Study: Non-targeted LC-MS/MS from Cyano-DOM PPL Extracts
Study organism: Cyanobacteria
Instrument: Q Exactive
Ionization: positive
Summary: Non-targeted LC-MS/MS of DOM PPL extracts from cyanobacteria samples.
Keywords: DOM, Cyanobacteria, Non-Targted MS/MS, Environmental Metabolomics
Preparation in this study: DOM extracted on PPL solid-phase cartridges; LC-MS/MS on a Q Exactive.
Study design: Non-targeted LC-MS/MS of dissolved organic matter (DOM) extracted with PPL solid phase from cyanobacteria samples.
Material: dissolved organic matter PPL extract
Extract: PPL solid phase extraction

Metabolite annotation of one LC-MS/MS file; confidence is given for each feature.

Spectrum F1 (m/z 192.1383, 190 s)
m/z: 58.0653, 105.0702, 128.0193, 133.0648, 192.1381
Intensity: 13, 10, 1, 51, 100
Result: Main product ions: 133.0648 C9H9O+, 105.0702 C8H9+, 58.0653 C3H8N+. Ion formula C12H18NO+; adduct and structure open.
Structure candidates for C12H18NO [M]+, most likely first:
  (4-acetylphenyl)methyl-trimethylazanium, CC(=O)c1ccc(C[N+](C)(C)C)cc1 30%
  none of these 70%

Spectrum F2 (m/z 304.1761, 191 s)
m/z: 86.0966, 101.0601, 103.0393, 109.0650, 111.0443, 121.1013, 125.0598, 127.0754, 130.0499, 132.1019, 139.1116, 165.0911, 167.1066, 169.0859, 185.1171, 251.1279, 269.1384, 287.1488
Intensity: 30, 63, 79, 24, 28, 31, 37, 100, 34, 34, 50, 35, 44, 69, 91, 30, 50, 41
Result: Fragments: 185.1171 C10H17O3+, 127.0754 C7H11O2+, 103.0393 C4H7O3+. Ion formula C14H26NO6+; adduct and structure open.

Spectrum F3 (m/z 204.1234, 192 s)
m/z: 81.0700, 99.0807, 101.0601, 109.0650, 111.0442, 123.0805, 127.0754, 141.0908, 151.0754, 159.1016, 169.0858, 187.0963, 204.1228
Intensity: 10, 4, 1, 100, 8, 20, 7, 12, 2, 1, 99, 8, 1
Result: Main product ions: 187.0963 C9H15O4+, 169.0858 C9H13O3+, 141.0908 C8H13O2+, 123.0805 C8H11O+, 109.0650 C7H9O+, 81.0700 C6H9+. Ion formula C9H18NO4+; adduct and structure open.

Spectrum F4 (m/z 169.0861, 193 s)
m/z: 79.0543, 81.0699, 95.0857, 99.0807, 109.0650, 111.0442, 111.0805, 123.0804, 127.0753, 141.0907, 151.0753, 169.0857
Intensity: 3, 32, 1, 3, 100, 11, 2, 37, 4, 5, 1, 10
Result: Peaks explained: 123.0804 C8H11O+, 109.0650 C7H9O+. Ion formula C9H13O3+; adduct and structure open.

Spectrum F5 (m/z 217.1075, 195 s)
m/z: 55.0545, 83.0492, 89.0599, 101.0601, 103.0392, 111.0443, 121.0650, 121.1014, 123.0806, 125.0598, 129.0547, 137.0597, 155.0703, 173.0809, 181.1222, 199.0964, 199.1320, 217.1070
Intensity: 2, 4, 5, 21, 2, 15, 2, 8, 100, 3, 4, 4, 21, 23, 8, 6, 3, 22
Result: Tentative composition C10H17O5+.
